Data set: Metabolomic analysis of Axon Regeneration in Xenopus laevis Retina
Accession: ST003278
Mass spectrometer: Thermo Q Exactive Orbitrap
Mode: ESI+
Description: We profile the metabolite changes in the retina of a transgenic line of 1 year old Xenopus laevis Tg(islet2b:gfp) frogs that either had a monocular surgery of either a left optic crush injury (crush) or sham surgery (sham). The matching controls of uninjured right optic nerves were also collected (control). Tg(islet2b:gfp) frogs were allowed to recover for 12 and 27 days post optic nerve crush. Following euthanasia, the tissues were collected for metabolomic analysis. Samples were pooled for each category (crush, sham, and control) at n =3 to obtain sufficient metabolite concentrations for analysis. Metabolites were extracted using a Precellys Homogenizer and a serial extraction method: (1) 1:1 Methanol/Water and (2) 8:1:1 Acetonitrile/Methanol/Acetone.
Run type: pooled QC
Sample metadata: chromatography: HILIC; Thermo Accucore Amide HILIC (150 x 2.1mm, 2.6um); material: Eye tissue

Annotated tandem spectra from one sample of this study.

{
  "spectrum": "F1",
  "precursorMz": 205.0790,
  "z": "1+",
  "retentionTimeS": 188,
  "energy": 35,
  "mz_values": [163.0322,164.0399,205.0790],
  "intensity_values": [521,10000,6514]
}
Ion formula C11H13N2S+; adduct and structure open. (p = 0.99)

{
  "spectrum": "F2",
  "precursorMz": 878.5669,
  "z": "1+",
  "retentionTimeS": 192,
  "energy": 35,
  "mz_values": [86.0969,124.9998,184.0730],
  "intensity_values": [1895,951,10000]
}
[M+H]+ of PC 44:12, C52H80NO8P (rule-based lipid annotation). Only the total of carbons and double bonds is known.

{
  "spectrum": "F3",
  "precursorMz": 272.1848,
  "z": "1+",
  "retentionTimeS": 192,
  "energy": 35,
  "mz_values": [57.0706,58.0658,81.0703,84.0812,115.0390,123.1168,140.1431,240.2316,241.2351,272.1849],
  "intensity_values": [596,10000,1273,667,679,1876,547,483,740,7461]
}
Likely formula C14H25NO4 ([M+H]+, ion C14H26NO4+). (p = 0.96).
Possible structures for C14H25NO4 [M+H]+ (probability): COC(=O)CCC(=O)OC1CC(C)(C)NC(C)(C)C1, p=0.25; CC1(C)CC(OC(=O)CCCC(=O)O)CC(C)(C)N1, p=0.23; CC(CC(=O)OC1CC(C)(C)NC(C)(C)C1)C(=O)O, p=0.04; something else, p=0.48

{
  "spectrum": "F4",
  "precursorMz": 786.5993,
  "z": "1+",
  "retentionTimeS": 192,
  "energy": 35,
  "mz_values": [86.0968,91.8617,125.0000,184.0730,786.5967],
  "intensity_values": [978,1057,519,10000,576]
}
Level 3: PC 36:2 | C44H84NO8P | [M+H]+.

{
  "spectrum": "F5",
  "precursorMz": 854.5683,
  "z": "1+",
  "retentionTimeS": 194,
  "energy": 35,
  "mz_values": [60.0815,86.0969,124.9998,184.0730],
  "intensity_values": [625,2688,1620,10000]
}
Lipid PC 42:10 (C50H80NO8P, [M+H]+); chains and positions are not fixed. (p = 0.99)

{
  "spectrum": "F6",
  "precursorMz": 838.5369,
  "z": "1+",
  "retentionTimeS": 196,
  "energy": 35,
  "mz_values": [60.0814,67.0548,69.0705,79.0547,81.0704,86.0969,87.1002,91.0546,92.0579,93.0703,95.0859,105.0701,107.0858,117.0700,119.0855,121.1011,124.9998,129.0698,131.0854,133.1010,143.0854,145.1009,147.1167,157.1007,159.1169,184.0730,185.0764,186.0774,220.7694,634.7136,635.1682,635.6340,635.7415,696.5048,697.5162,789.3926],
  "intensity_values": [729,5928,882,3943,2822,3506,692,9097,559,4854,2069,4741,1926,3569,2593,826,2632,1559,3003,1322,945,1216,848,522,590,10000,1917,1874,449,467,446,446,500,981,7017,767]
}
Ion formula C49H77NO8P+; adduct and structure open. (p = 0.92)

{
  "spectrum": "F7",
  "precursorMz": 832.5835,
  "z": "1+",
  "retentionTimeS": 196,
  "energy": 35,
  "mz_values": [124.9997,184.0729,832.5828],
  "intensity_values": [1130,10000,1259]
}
Likely formula C48H82NO8P ([M+H]+, ion C48H83NO8P+). Likely class: Glycerophospholipids. (p = 1.00)

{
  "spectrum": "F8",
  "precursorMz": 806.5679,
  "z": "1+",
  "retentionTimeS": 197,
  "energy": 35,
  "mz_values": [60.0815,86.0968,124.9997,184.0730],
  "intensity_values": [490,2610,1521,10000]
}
PC 38:6, C46H80NO8P, [M+H]+; phosphatidylcholine by its class-specific fragments. Only the total of carbons and double bonds is known.

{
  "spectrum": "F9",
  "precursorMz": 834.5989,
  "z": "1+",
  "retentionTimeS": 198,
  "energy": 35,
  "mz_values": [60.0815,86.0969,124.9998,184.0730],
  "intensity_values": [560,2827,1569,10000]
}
phosphatidylcholine; PC 40:6; C48H84NO8P; [M+H]+.

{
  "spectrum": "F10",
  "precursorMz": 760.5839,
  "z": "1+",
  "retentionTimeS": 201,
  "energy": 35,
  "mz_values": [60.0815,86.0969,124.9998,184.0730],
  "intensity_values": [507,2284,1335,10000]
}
Level 3: PC 34:1 | C42H82NO8P | [M+H]+. Only the total of carbons and double bonds is known.

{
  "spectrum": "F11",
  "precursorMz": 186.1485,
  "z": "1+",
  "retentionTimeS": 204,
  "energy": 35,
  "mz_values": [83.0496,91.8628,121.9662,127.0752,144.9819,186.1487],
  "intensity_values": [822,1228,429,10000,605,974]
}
Ion formula C10H20NO2+; adduct and structure open. (p = 0.96)

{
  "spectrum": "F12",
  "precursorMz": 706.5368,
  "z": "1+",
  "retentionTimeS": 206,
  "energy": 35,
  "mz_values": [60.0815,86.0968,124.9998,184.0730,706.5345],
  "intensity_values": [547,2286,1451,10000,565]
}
Level 3: PC 30:0 | C38H76NO8P | [M+H]+.

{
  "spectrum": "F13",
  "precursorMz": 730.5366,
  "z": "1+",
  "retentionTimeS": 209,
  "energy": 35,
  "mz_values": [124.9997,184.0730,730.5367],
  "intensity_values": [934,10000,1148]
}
Ion formula C40H77NO8P+; adduct and structure open. (p = 1.00)

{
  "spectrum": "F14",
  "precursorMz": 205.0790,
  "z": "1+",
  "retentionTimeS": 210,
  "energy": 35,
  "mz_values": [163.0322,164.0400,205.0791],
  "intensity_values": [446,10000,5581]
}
Ion formula C11H13N2S+; adduct and structure open. (p = 0.99)

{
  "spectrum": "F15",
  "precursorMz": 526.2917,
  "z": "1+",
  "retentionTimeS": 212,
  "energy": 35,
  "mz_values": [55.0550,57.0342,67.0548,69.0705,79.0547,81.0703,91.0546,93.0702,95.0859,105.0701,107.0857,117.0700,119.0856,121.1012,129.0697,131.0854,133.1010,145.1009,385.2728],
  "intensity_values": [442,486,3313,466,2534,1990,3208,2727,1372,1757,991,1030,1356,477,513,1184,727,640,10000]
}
Level 3: LPE 22:6 | C27H44NO7P | [M+H]+. Double-bond position and branching are not determined.

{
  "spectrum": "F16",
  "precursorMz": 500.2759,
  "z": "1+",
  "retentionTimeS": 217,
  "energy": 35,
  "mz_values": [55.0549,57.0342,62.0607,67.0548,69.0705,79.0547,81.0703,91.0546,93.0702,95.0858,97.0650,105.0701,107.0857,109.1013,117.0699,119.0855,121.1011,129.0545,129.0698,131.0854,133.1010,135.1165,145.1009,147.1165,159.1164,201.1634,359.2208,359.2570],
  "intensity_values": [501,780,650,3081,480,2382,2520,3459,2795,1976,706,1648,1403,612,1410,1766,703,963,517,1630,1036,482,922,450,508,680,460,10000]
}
Lipid: LPE 20:5 (C25H42NO7P, [M+H]+).

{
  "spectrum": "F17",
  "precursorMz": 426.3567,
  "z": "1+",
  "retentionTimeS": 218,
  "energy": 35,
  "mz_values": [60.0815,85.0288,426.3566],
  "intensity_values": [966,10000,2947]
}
Ion formula C25H48NO4+; adduct and structure open. (p = 1.00)

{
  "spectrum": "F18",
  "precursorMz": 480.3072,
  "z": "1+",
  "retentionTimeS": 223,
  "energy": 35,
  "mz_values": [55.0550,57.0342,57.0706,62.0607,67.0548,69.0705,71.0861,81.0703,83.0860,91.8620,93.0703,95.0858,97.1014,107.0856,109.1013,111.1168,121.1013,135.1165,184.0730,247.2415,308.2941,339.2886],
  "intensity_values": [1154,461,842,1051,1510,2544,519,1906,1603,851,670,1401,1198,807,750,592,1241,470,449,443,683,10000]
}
LPE 18:1, C23H46NO7P, [M+H]+; lysophosphatidylethanolamine by its class-specific fragments. The chain is known only by its carbons and double bonds.
